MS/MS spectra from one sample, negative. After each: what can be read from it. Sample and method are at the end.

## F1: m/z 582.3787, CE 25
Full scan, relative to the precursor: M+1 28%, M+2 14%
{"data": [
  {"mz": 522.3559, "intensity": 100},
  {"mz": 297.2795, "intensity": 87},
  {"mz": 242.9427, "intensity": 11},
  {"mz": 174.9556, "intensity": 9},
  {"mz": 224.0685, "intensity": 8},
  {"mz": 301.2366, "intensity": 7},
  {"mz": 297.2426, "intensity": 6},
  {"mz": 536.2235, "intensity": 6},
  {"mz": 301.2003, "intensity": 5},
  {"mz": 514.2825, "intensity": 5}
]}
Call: [M+HCOO]- of LPC 19:0, C27H56NO7P (rule-based lipid annotation). Observed at 3.5 min.
Fragment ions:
  m/z 522.3559 C26H53NO7P- (C2H4O2 lost)
  m/z 297.2795 C19H37O2-
  m/z 297.2426 C18H33O3-
  m/z 224.0685 C7H15NO5P-

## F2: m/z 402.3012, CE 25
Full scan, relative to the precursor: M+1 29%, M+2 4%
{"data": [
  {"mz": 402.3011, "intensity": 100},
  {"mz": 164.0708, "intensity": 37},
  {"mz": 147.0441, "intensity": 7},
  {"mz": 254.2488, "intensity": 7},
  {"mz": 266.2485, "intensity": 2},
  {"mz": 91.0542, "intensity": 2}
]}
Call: The ion is C25H40NO3-. Likely class: Carboxylic acids and derivatives. Confidence 1.00. Observed at 3.5 min.
Fragment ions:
  m/z 402.3011 precursor
  m/z 266.2485 C17H32NO-
  m/z 254.2488 C16H32NO-
  m/z 164.0708 C9H10NO2-
  m/z 147.0441 C9H7O2-
  m/z 91.0542 C7H7-

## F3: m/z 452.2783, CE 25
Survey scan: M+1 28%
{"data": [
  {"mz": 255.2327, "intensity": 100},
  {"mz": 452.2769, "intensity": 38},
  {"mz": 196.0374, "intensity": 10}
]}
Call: Fragments are those of a lysophosphatidylethanolamine. Mass fits LPE 16:0, C21H44NO7P, as [M-H]-. Observed at 3.6 min.
Fragment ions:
  m/z 452.2769 precursor
  m/z 255.2327 C16H31O2-
  m/z 196.0374 C5H11NO5P-

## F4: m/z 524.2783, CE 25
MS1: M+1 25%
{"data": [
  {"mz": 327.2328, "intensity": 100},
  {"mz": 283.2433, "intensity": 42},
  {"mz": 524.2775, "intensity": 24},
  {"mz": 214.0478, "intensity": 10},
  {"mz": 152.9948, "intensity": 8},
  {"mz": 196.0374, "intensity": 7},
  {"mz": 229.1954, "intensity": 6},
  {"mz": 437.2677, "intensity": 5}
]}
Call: Lipid: LPE 22:6 (C27H44NO7P, [M-H]-). Observed at 3.6 min.
Fragment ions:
  m/z 524.2775 precursor
  m/z 327.2328 C22H31O2-
  m/z 283.2433 C21H31-
  m/z 229.1954 C17H25-
  m/z 214.0478 C5H13NO6P-
  m/z 196.0374 C5H11NO5P-
  m/z 152.9948 C3H6O5P-

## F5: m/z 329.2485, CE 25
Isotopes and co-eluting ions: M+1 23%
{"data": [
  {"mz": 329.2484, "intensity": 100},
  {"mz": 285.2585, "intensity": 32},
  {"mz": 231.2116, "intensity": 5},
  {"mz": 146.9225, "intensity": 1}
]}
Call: The ion is C22H33O2-. Likely class: Fatty Acyls. Confidence 1.00. Observed at 3.6 min.
Fragment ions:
  m/z 329.2484 precursor
  m/z 285.2585 C21H33- (CO2 lost)
  m/z 231.2116 C17H27- (C5H6O2 lost)

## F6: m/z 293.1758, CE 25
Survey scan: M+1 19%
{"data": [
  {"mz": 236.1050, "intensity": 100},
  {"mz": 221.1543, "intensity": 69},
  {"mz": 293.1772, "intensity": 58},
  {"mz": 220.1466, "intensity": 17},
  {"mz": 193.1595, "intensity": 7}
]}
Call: The ion is C17H25O4-. Confidence 1.00. Observed at 3.6 min.
Fragment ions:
  m/z 293.1772 precursor
  m/z 236.1050 C13H16O4-•
  m/z 221.1543 C14H21O2- (C3H4O2 lost)
  m/z 220.1466 C14H20O2-•
  m/z 193.1595 C13H21O-

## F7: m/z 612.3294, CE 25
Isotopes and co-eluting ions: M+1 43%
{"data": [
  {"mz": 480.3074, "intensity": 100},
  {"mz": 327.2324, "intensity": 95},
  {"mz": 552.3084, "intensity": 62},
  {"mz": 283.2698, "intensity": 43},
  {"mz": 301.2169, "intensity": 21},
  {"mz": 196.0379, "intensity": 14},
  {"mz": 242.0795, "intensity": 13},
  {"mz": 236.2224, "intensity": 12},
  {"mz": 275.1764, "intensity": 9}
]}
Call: lysophosphatidylcholine; LPC 22:6; C30H50NO7P; [M+HCOO]-. Observed at 3.6 min.
Fragment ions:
  m/z 552.3084 C29H47NO7P- (C2H4O2 lost)
  m/z 327.2324 C22H31O2-
  m/z 301.2169 C20H29O2-
  m/z 242.0795 C7H17NO6P-
  m/z 196.0379 C5H11NO5P-

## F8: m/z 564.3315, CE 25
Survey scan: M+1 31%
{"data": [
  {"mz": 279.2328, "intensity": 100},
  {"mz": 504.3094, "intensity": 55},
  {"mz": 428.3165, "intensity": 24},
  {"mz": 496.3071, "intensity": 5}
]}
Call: [M+HCOO]- of LPC 18:2, C26H50NO7P (rule-based lipid annotation). Observed at 3.6 min.
Fragment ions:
  m/z 504.3094 C25H47NO7P- (C2H4O2 lost)
  m/z 279.2328 C18H31O2-

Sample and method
Species: Mus musculus
Acquired on: Thermo Q Exactive Plus Orbitrap
Material: liver
Method: negative mode, reversed phase C18
Genotype: wild type
Treatment: 24 h fasting, no NAC
Data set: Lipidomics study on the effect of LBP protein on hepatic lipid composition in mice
